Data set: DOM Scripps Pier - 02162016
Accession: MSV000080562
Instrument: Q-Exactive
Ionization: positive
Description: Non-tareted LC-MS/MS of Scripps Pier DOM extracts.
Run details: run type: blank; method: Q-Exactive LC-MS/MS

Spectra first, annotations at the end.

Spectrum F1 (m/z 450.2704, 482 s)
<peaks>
m/z 83.0859 I 6 C6H11+
m/z 97.1013 I 26 C7H13+
m/z 107.0856 I 7 C8H11+
m/z 125.0963 I 37 C8H13O+
m/z 153.0909 I 4 C9H13O2+
m/z 171.1014 I 12 C9H15O3+
m/z 189.1125 I 44 C9H17O4+
m/z 227.1282 I 100 C12H19O4+
m/z 245.1386 I 39 C12H21O5+
m/z 397.2227 I 26 C21H33O7+ loss of 2 H2O + NH3
m/z 415.2331 I 70 C21H35O8+ loss of H2O + NH3
</peaks>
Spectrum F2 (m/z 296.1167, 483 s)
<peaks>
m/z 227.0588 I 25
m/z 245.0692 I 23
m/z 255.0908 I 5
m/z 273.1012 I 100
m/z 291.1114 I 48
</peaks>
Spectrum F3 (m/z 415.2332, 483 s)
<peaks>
m/z 81.0703 I 4 C6H9+
m/z 83.0858 I 21 C6H11+
m/z 93.0697 I 6 C7H9+
m/z 97.1013 I 77 C7H13+
m/z 107.0856 I 18 C8H11+
m/z 125.0963 I 100 C8H13O+
m/z 153.0911 I 7 C9H13O2+
m/z 171.1017 I 8 C9H15O3+
m/z 189.1124 I 70 C9H17O4+
m/z 227.1286 I 72 C12H19O4+ loss of C9H16O4
m/z 345.1577 I 4
m/z 397.2215 I 9 C21H33O7+ loss of H2O
m/z 406.6532 I 4
m/z 415.2325 I 66 C21H35O8+ (precursor)
</peaks>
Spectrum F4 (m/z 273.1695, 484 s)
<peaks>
m/z 79.0545 I 6 C6H7+ loss of C8H18O5
m/z 81.0702 I 9 C6H9+ loss of C8H16O5
m/z 93.0700 I 7 C7H9+ loss of C7H16O5
m/z 95.0858 I 5 C7H11+ loss of C7H14O5
m/z 107.0492 I 5 C7H7O+ loss of C7H18O4
m/z 111.1170 I 7 C8H15+ loss of C6H10O5
m/z 119.0855 I 5 C9H11+ loss of C5H14O5
m/z 121.1013 I 42 C9H13+ loss of C5H12O5
m/z 131.0859 I 5 C10H11+ loss of C4H14O5
m/z 135.1170 I 15 C10H15+ loss of C4H10O5
m/z 139.1118 I 17 C9H15O+ loss of C5H10O4
m/z 145.1013 I 12 C11H13+ loss of C3H12O5
m/z 149.0963 I 7 C10H13O+ loss of C4H12O4
m/z 163.1120 I 30 C11H15O+ loss of C3H10O4
m/z 173.0960 I 5 C12H13O+ loss of C2H12O4
m/z 181.1225 I 10 C11H17O2+ loss of C3H8O3
m/z 185.1176 I 12 C10H17O3+ loss of C4H8O2
m/z 191.1068 I 11 C12H15O2+ loss of C2H10O3
m/z 227.1282 I 29 C12H19O4+ loss of C2H6O
m/z 228.1956 I 5
m/z 245.1385 I 100 C12H21O5+ loss of C2H4
</peaks>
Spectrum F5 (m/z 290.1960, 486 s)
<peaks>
m/z 111.1169 I 4 C8H15+ loss of C6H13NO5
m/z 121.1013 I 18 C9H13+ loss of C5H15NO5
m/z 135.1171 I 8 C10H15+ loss of C4H13NO5
m/z 139.1118 I 14 C9H15O+ loss of C5H13NO4
m/z 145.1014 I 4 C11H13+ loss of C3H15NO5
m/z 163.1119 I 14 C11H15O+ loss of C3H13NO4
m/z 181.1223 I 5 C11H17O2+ loss of C3H11NO3
m/z 185.1172 I 7 C10H17O3+ loss of C4H11NO2
m/z 191.1070 I 4 C12H15O2+ loss of C2H13NO3
m/z 227.1281 I 20 C12H19O4+ loss of C2H9NO
m/z 245.1385 I 100 C12H21O5+ loss of C2H7N
m/z 273.1697 I 12 C14H25O5+ loss of NH3
</peaks>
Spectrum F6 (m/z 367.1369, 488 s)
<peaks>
m/z 140.0685 I 11
m/z 172.9558 I 5
m/z 195.0631 I 22 C8H12NaO4+ loss of C8H12O4
m/z 216.9822 I 23
m/z 281.0996 I 28 C12H18NaO6+ loss of C4H6O2
m/z 367.1368 I 100 C16H24NaO8+ (precursor)
</peaks>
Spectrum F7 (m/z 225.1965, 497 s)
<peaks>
m/z 81.0702 I 7 C6H9+ loss of C7H16N2O
m/z 93.0700 I 5 C7H9+ loss of C6H16N2O
m/z 95.0856 I 6 C7H11+ loss of C6H14N2O
m/z 96.0809 I 5 C6H10N+ loss of C7H15NO
m/z 107.0856 I 8 C8H11+ loss of C5H14N2O
m/z 110.0966 I 8 C7H12N+ loss of C6H13NO
m/z 121.1009 I 5 C9H13+ loss of C4H12N2O
m/z 124.1122 I 11 C8H14N+ loss of C5H11NO
m/z 138.1279 I 8 C9H16N+ loss of C4H9NO
m/z 163.1484 I 9 C12H19+ loss of CH6N2O
m/z 180.1748 I 100 C12H22N+ loss of CH3NO
m/z 190.1590 I 5 C13H20N+ loss of H2O + NH3
m/z 208.1696 I 10 C13H22NO+ loss of NH3
m/z 225.1968 I 8 C13H25N2O+ (precursor)
</peaks>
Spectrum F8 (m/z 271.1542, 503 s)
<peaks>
m/z 91.0544 I 6 C7H7+ loss of C7H16O5
m/z 93.0701 I 4 C7H9+ loss of C7H14O5
m/z 95.0856 I 5 C7H11+ loss of C7H12O5
m/z 97.0287 I 9 C5H5O2+ loss of C9H18O3
m/z 97.0649 I 5 C6H9O+ loss of C8H14O4
m/z 105.0700 I 4 C8H9+ loss of C6H14O5
m/z 107.0494 I 20 C7H7O+ loss of C7H16O4
m/z 109.0286 I 37 C6H5O2+ loss of C8H18O3
m/z 111.0806 I 13 C7H11O+ loss of C7H12O4
m/z 119.0855 I 5 C9H11+ loss of C5H12O5
m/z 123.0440 I 4 C7H7O2+ loss of C7H16O3
m/z 133.1015 I 16 C10H13+ loss of C4H10O5
m/z 143.0858 I 7 C11H11+ loss of C3H12O5
m/z 145.0654 I 5 C10H9O+ loss of C4H14O4
m/z 161.0964 I 46 C11H13O+ loss of C3H10O4
m/z 171.0808 I 20 C12H11O+ loss of C2H12O4
m/z 179.1065 I 10 C11H15O2+ loss of C3H8O3
m/z 189.0914 I 59 C12H13O2+ loss of C2H10O3
m/z 207.1020 I 15 C12H15O3+ loss of C2H8O2
m/z 225.1127 I 100 C12H17O4+ loss of C2H6O
</peaks>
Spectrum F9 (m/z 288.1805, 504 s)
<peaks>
m/z 97.0284 I 4 C5H5O2+ loss of C9H21NO3
m/z 107.0494 I 11 C7H7O+ loss of C7H19NO4
m/z 109.0285 I 19 C6H5O2+ loss of C8H21NO3
m/z 111.0807 I 10 C7H11O+ loss of C7H15NO4
m/z 133.1015 I 9 C10H13+ loss of C4H13NO5
m/z 161.0965 I 28 C11H13O+ loss of C3H13NO4
m/z 171.0809 I 11 C12H11O+ loss of C2H15NO4
m/z 189.0913 I 37 C12H13O2+ loss of C2H13NO3
m/z 207.1022 I 13 C12H15O3+ loss of C2H11NO2
m/z 225.1128 I 100 C12H17O4+ loss of C2H9NO
m/z 253.1436 I 21 C14H21O4+ loss of H2O + NH3
</peaks>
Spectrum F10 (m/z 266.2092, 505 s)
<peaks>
m/z 87.0443 I 17 C4H7O2+ loss of C10H22NNa
m/z 227.0856 I 4
m/z 266.2092 I 100 C14H29NNaO2+ (precursor)
</peaks>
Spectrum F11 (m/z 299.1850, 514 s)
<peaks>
m/z 81.0702 I 8 C6H9+
m/z 83.0494 I 18 C5H7O+
m/z 83.0858 I 5 C6H11+
m/z 93.0702 I 8 C7H9+
m/z 95.0857 I 8 C7H11+
m/z 97.0650 I 12 C6H9O+
m/z 101.0600 I 69 C5H9O2+ loss of C11H18O3
m/z 107.0857 I 10 C8H11+ loss of C8H16O5
m/z 109.1014 I 6 C8H13+ loss of C8H14O5
m/z 111.0443 I 100 C6H7O2+ loss of C10H20O3
m/z 129.0548 I 45 C6H9O3+ loss of C10H18O2
m/z 135.1170 I 36 C10H15+ loss of C6H12O5
m/z 147.0655 I 21 C6H11O4+ loss of C10H16O
m/z 153.1277 I 36 C10H17O+ loss of C6H10O4
m/z 171.1381 I 10 C10H19O2+ loss of C6H8O3
m/z 281.1751 I 6 C16H25O4+ loss of H2O
</peaks>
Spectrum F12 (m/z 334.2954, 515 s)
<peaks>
m/z 81.0702 I 3 C6H9+
m/z 83.0494 I 8 C5H7O+
m/z 86.0604 I 4 C4H8NO+
m/z 88.0760 I 8 C4H10NO+
m/z 93.0701 I 3 C7H9+
m/z 95.0856 I 4 C7H11+
m/z 97.0650 I 5 C6H9O+
m/z 101.0600 I 39 C5H9O2+
m/z 107.0858 I 5 C8H11+
m/z 111.0443 I 62 C6H7O2+
m/z 129.0548 I 47 C6H9O3+
m/z 130.0867 I 5 C6H12NO2+
m/z 135.1171 I 25 C10H15+ loss of C8H25NO4
m/z 147.0655 I 29 C6H11O4+ loss of C12H29N
m/z 153.1277 I 44 C10H17O+ loss of C8H23NO3
m/z 171.1383 I 43 C10H19O2+ loss of C8H21NO2
m/z 204.1597 I 6 C10H22NO3+ loss of C8H18O
m/z 260.2218 I 5 C14H30NO3+ loss of C4H10O
m/z 281.1748 I 20
m/z 299.1854 I 25
m/z 317.1968 I 7
m/z 334.2957 I 100 C18H40NO4+ (precursor)
</peaks>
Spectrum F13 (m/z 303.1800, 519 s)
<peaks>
m/z 83.0495 I 12 C5H7O+
m/z 83.0861 I 7 C6H11+
m/z 97.0652 I 10 C6H9O+
m/z 97.1013 I 25 C7H13+
m/z 101.0600 I 17 C5H9O2+
m/z 107.0858 I 4 C8H11+ loss of C7H16O6
m/z 111.0443 I 100 C6H7O2+ loss of C9H20O4
m/z 115.0757 I 81 C6H11O2+ loss of C9H16O4
m/z 125.0964 I 47 C8H13O+ loss of C7H14O5
m/z 129.0551 I 43 C6H9O3+ loss of C9H18O3
m/z 143.0705 I 42 C7H11O3+ loss of C8H16O3
m/z 143.1071 I 11 C8H15O2+ loss of C7H12O4
m/z 147.0654 I 8 C6H11O4+ loss of C9H16O2
m/z 157.1226 I 14 C9H17O2+ loss of C6H10O4
m/z 161.0813 I 42 C7H13O4+ loss of C8H14O2
m/z 253.1444 I 10 C14H21O4+ loss of CH6O2
</peaks>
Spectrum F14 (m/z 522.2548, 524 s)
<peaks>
m/z 83.0495 I 10 C5H7O+
m/z 97.0647 I 4 C6H9O+
m/z 101.0601 I 6 C5H9O2+
m/z 111.0442 I 100 C6H7O2+
m/z 115.0754 I 21 C6H11O2+
m/z 129.0548 I 23 C6H9O3+
m/z 143.0708 I 34 C7H11O3+
m/z 161.0809 I 17 C7H13O4+
m/z 185.0809 I 68 C9H13O4+
m/z 217.1079 I 37 C10H17O5+
m/z 297.7072 I 4
m/z 345.1554 I 75 C16H25O8+ loss of C7H15NO4
m/z 359.1712 I 82 C17H27O8+ loss of C6H13NO4
m/z 379.9609 I 4
</peaks>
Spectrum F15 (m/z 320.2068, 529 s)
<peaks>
m/z 83.0495 I 9 C5H7O+
m/z 83.0857 I 11 C6H11+
m/z 97.1013 I 54 C7H13+
m/z 101.0599 I 39 C5H9O2+
m/z 107.0857 I 8 C8H11+
m/z 111.0442 I 83 C6H7O2+
m/z 115.0754 I 8 C6H11O2+
m/z 125.0962 I 100 C8H13O+ loss of C7H17NO5
m/z 129.0547 I 42 C6H9O3+ loss of C9H21NO3
m/z 143.0706 I 31 C7H11O3+ loss of C8H19NO3
m/z 143.1067 I 23 C8H15O2+ loss of C7H15NO4
m/z 147.0653 I 16 C6H11O4+ loss of C9H19NO2
m/z 157.1227 I 68 C9H17O2+ loss of C6H13NO4
m/z 161.0812 I 25 C7H13O4+ loss of C8H17NO2
m/z 175.1331 I 22 C9H19O3+ loss of C6H11NO3
m/z 253.1436 I 13 C14H21O4+ loss of CH9NO2
m/z 267.1583 I 21
m/z 285.1694 I 9 C15H25O5+ loss of H2O + NH3
m/z 303.1798 I 36 C15H27O6+ loss of NH3
</peaks>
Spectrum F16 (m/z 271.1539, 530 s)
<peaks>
m/z 81.0702 I 18 C6H9+ loss of C8H14O5
m/z 83.0858 I 24 C6H11+ loss of C8H12O5
m/z 91.0544 I 24 C7H7+ loss of C7H16O5
m/z 93.0700 I 25 C7H9+ loss of C7H14O5
m/z 99.0078 I 32 C4H3O3+ loss of C10H20O2
m/z 105.0701 I 15 C8H9+ loss of C6H14O5
m/z 107.0493 I 18 C7H7O+ loss of C7H16O4
m/z 107.0855 I 12 C8H11+ loss of C6H12O5
m/z 109.0287 I 25 C6H5O2+ loss of C8H18O3
m/z 111.0806 I 14 C7H11O+ loss of C7H12O4
m/z 119.0856 I 20 C9H11+ loss of C5H12O5
m/z 121.0649 I 14 C8H9O+ loss of C6H14O4
m/z 133.1014 I 95 C10H13+ loss of C4H10O5
m/z 143.0856 I 14 C11H11+ loss of C3H12O5
m/z 151.1120 I 41 C10H15O+ loss of C4H8O4
m/z 161.0964 I 100 C11H13O+ loss of C3H10O4
m/z 171.0808 I 21 C12H11O+ loss of C2H12O4
m/z 179.1068 I 58 C11H15O2+ loss of C3H8O3
m/z 189.0912 I 71 C12H13O2+ loss of C2H10O3
m/z 197.1176 I 16 C11H17O3+ loss of C3H6O2
m/z 207.1018 I 27 C12H15O3+ loss of C2H8O2
m/z 225.1125 I 72 C12H17O4+ loss of C2H6O
</peaks>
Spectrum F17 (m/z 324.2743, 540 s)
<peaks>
m/z 115.1118 I 69 C7H15O+
m/z 117.0912 I 42 C6H13O2+
m/z 173.1539 I 100 C10H21O2+ loss of C6H17NO3
m/z 175.1331 I 7 C9H19O3+ loss of C7H19NO2
m/z 231.1960 I 5 C13H27O3+ loss of C3H11NO2
m/z 307.2470 I 60
</peaks>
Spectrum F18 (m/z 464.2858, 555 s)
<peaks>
m/z 83.0860 I 8 C6H11+
m/z 97.1014 I 46 C7H13+
m/z 107.0855 I 15 C8H11+
m/z 125.0963 I 70 C8H13O+
m/z 135.0807 I 11 C9H11O+
m/z 153.0912 I 12 C9H13O2+
m/z 171.1016 I 17 C9H15O3+
m/z 189.1125 I 59 C9H17O4+
m/z 203.1281 I 33 C10H19O4+
m/z 227.1284 I 76 C12H19O4+
m/z 245.1387 I 100 C12H21O5+
m/z 259.1540 I 56 C13H23O5+
m/z 397.2234 I 4 C21H33O7+ loss of CH9NO2
m/z 429.2491 I 60 C22H37O8+ loss of H2O + NH3
</peaks>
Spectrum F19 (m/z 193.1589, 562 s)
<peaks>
m/z 79.0545 I 5 C6H7+ loss of C7H14O
m/z 81.0702 I 23 C6H9+ loss of C7H12O
m/z 83.0494 I 4 C5H7O+ loss of C8H14
m/z 83.0859 I 4 C6H11+ loss of C7H10O
m/z 91.0545 I 9 C7H7+ loss of C6H14O
m/z 93.0700 I 17 C7H9+ loss of C6H12O
m/z 95.0857 I 37 C7H11+ loss of C6H10O
m/z 97.0649 I 6 C6H9O+ loss of C7H12
m/z 105.0702 I 11 C8H9+ loss of C5H12O
m/z 107.0857 I 14 C8H11+ loss of C5H10O
m/z 109.1014 I 23 C8H13+ loss of C5H8O
m/z 111.0806 I 6 C7H11O+ loss of C6H10
m/z 119.0857 I 29 C9H11+ loss of C4H10O
m/z 121.1013 I 10 C9H13+ loss of C4H8O
m/z 123.0804 I 4 C8H11O+ loss of C5H10
m/z 133.1014 I 28 C10H13+ loss of C3H8O
m/z 135.1170 I 13 C10H15+ loss of C3H6O
m/z 137.0962 I 5 C9H13O+ loss of C4H8
m/z 147.1170 I 14 C11H15+ loss of C2H6O
m/z 149.1328 I 16 C11H17+ loss of C2H4O
m/z 175.1484 I 87 C13H19+ loss of H2O
m/z 193.1589 I 100 C13H21O+ (precursor)
</peaks>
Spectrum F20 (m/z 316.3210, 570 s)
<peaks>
m/z 81.0702 I 1 C6H9+
m/z 87.0442 I 1 C4H7O2+
m/z 95.0857 I 1 C7H11+
m/z 98.0963 I 4 C6H12N+
m/z 100.1123 I 11 C6H14N+
m/z 109.1012 I 1 C8H13+
m/z 115.0867 I 1
m/z 116.1071 I 7 C6H14NO+
m/z 134.0813 I 1
m/z 142.1592 I 14 C9H20N+ loss of C10H22O2
m/z 168.1747 I 4 C11H22N+ loss of C8H20O2
m/z 186.1854 I 9 C11H24NO+ loss of C8H18O
m/z 193.9103 I 1
m/z 217.1946 I 1
m/z 223.7622 I 1
m/z 227.2200 I 1
m/z 241.2163 I 1
m/z 246.0307 I 1
m/z 256.2632 I 1 C16H34NO+ loss of C3H8O
m/z 270.2802 I 1 C17H36NO+ loss of C2H6O
m/z 281.2096 I 1
m/z 316.3207 I 100 C19H42NO2+ (precursor)
</peaks>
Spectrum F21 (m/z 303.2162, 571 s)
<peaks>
m/z 83.0495 I 12 C5H7O+
m/z 83.0858 I 21 C6H11+
m/z 97.0651 I 5 C6H9O+
m/z 101.0600 I 16 C5H9O2+
m/z 111.0442 I 100 C6H7O2+ loss of C10H24O3
m/z 115.0757 I 50 C6H11O2+ loss of C10H20O3
m/z 125.1325 I 5 C9H17+ loss of C7H14O5
m/z 129.0548 I 69 C6H9O3+ loss of C10H22O2
m/z 143.0705 I 50 C7H11O3+ loss of C9H20O2
m/z 147.0654 I 30 C6H11O4+ loss of C10H20O
m/z 161.0811 I 50 C7H13O4+ loss of C9H18O
m/z 235.1695 I 4 C15H23O2+ loss of CH8O3
m/z 253.1797 I 21 C15H25O3+ loss of CH6O2
m/z 271.1922 I 9
</peaks>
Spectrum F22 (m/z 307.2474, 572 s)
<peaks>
m/z 83.0859 I 5 C6H11+
m/z 89.0599 I 100 C4H9O2+
m/z 95.0855 I 8 C7H11+
m/z 97.1015 I 6 C7H13+
m/z 107.0856 I 6 C8H11+
m/z 109.1014 I 7 C8H13+ loss of C8H22O5
m/z 111.0441 I 6 C6H7O2+ loss of C10H28O3
m/z 111.1360 I 6
m/z 119.0851 I 7 C9H11+ loss of C7H24O5
m/z 120.0018 I 5
m/z 123.0807 I 8 C8H11O+ loss of C8H24O4
m/z 133.0861 I 52 C6H13O3+ loss of C10H22O2
m/z 133.1494 I 6
m/z 149.0234 I 6
m/z 161.0963 I 6
m/z 177.1123 I 7 C8H17O4+ loss of C8H18O
m/z 179.1064 I 11
m/z 189.0917 I 6
m/z 195.1234 I 42 C8H19O5+ loss of C8H16
m/z 261.0897 I 10
m/z 279.1560 I 29
</peaks>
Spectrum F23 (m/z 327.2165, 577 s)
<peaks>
m/z 81.0703 I 13 C6H9+
m/z 83.0493 I 21 C5H7O+
m/z 83.0857 I 8 C6H11+
m/z 85.1014 I 5 C6H13+
m/z 93.0699 I 5 C7H9+
m/z 95.0856 I 10 C7H11+
m/z 97.0649 I 5 C6H9O+
m/z 97.1014 I 9 C7H13+
m/z 98.9844 I 18
m/z 101.0599 I 81 C5H9O2+
m/z 107.0858 I 15 C8H11+
m/z 111.0443 I 100 C6H7O2+
m/z 111.0806 I 5 C7H11O+
m/z 121.1011 I 11 C9H13+
m/z 123.1170 I 5 C9H15+
m/z 125.0962 I 6 C8H13O+
m/z 129.0547 I 52 C6H9O3+ loss of C12H22O2
m/z 147.0654 I 26 C6H11O4+ loss of C12H20O
m/z 163.1483 I 38 C12H19+ loss of C6H12O5
m/z 174.9922 I 6
m/z 181.1588 I 31 C12H21O+ loss of C6H10O4
m/z 199.1697 I 11 C12H23O2+ loss of C6H8O3
</peaks>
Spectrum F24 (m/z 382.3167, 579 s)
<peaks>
m/z 97.1014 I 4 C7H13+
m/z 101.0962 I 9 C6H13O+
m/z 115.1119 I 70 C7H15O+
m/z 117.0911 I 42 C6H13O2+
m/z 173.1539 I 100 C10H21O2+
m/z 175.1328 I 7 C9H19O3+
m/z 231.1955 I 8
m/z 341.1167 I 8
m/z 365.2904 I 38 C19H41O6+ loss of NH3
</peaks>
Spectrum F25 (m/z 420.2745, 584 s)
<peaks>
m/z 83.0857 I 5 C6H11+
m/z 89.0599 I 14
m/z 95.0856 I 7 C7H11+
m/z 107.0856 I 7 C8H11+
m/z 109.1013 I 5 C8H13+
m/z 121.1013 I 7 C9H13+
m/z 133.0858 I 7
m/z 135.0805 I 62 C9H11O+
m/z 135.1169 I 26 C10H15+
m/z 151.0969 I 10 C6H15O4+
m/z 175.1120 I 22 C12H15O+
m/z 191.1799 I 12 C14H23+
m/z 193.1225 I 100 C12H17O2+
m/z 195.1229 I 28 C8H19O5+
m/z 251.1644 I 26 C15H23O3+ loss of C9H15NO2
m/z 309.1856 I 5 C21H25O2+ loss of C3H13NO3
m/z 420.2739 I 6 C24H38NO5+ (precursor)
</peaks>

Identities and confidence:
F1 (450.2704): Tentative composition C21H40NO9+.
F2 (296.1167): No confident match or formula.
F3 (415.2332): Composition C21H35O8+; not identified further.
F4 (273.1695): Likely formula C14H24O5 ([M+H]+, ion C14H25O5+).
F5 (290.1960): Composition C14H28NO5+; not identified further.
F6 (367.1369): Composition C16H24NaO8+; not identified further.
F7 (225.1965): Likely formula C13H24N2O ([M+H]+, ion C13H25N2O+).
F8 (271.1542): Composition C14H23O5+; not identified further. (p = 0.99)
F9 (288.1805): Composition C14H26NO5+; not identified further. (p = 1.00)
F10 (266.2092): Composition C14H29NNaO2+; not identified further. This ion alone may not settle the call.
F11 (299.1850): Composition C16H27O5+; not identified further. (p = 1.00)
F12 (334.2954): Tentative composition C18H40NO4+.
F13 (303.1800): Likely formula C15H26O6 ([M+H]+, ion C15H27O6+). (p = 0.98)
F14 (522.2548): Likely formula C23H36O12 ([M+NH4]+, ion C23H40NO12+).
F15 (320.2068): Composition C15H30NO6+; not identified further. Likely class: Fatty Acyls.
F16 (271.1539): Composition C14H23O5+; not identified further. May be an in-source fragment. (p = 1.00)
F17 (324.2743): Likely formula C16H34O5 ([M+NH4]+, ion C16H38NO5+). Likely class: Organooxygen compounds. (p = 0.99).
Candidates for C16H34O5 [M+NH4]+, with the chance of each: CCCCOCC(C)OCC(C)OCC(C)OCC(C)O: 45% | 3-[3-[3-(3-butoxypropoxy)propoxy]propoxy]propan-1-ol, CCCCOCCCOCCCOCCCOCCCO: 16% | 2-[2-[2-(2-butoxypropoxy)propoxy]propoxy]propan-1-ol, CCCCOC(C)COC(C)COC(C)COC(C)CO: 4% | none of these: 35%
F18 (464.2858): Likely formula C22H38O9 ([M+NH4]+, ion C22H42NO9+). (p = 1.00).
Candidates for C22H38O9 [M+NH4]+, with the chance of each: COC(=O)CCCCCCCC(=O)OCC(O)COC(=O)CCCCCCCC(=O)O (in silico): 5% | COC(=O)CCCCCCCC(=O)OC(CO)COC(=O)CCCCCCCC(=O)O (in silico): 4% | COC(=O)CCCCCCCC(=O)OCC(CO)OC(=O)CCCCCCCC(=O)O (in silico): 4% | none of these: 87%
F19 (193.1589): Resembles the [M+H-2H2O]+ spectrum of 12-Hydroxy lauric acid (O=C(O)CCCCCCCCCCCO, m/z 181.1587); the precursor differs by +C. Ion formula C13H21O+. The scaffold is a hypothesis.
F20 (316.3210): Likely formula C19H41NO2 ([M+H]+, ion C19H42NO2+). (p = 0.94).
Candidates for C19H41NO2 [M+H]+, with the chance of each: 1-(dibutylamino)-3-octoxypropan-2-ol, CCCCCCCCOCC(O)CN(CCCC)CCCC: 41% | none of these: 59%
F21 (303.2162): Likely formula C16H30O5 ([M+H]+, ion C16H31O5+).
F22 (307.2474): Likely formula C16H34O5 ([M+H]+, ion C16H35O5+). Likely class: Organooxygen compounds. (p = 0.92).
Candidates for C16H34O5 [M+H]+, with the chance of each: CCCCCCCCOCCOCCOCCOCCO: 34% | none of these: 66%
F23 (327.2165): Tentative composition C18H31O5+.
F24 (382.3167): Likely formula C19H40O6 ([M+NH4]+, ion C19H44NO6+). Likely class: Organooxygen compounds. (p = 0.99).
Candidates for C19H40O6 [M+NH4]+, with the chance of each: 5,8,11,14-tetramethyl-4,7,10,13,16-pentaoxaicosan-2-ol, CCCCOCC(C)OCC(C)OCC(C)OCC(C)OCC(C)O: 47% | CCCCOC(C)COC(C)COC(C)COC(C)COC(C)CO: 11% | CC(C)COC(C)COC(C)COC(C)COC(C)COC(C)CO: 9% | none of these: 33%
F25 (420.2745): Composition C24H38NO5+; not identified further. Likely class: Benzene and substituted derivatives. (p = 1.00)
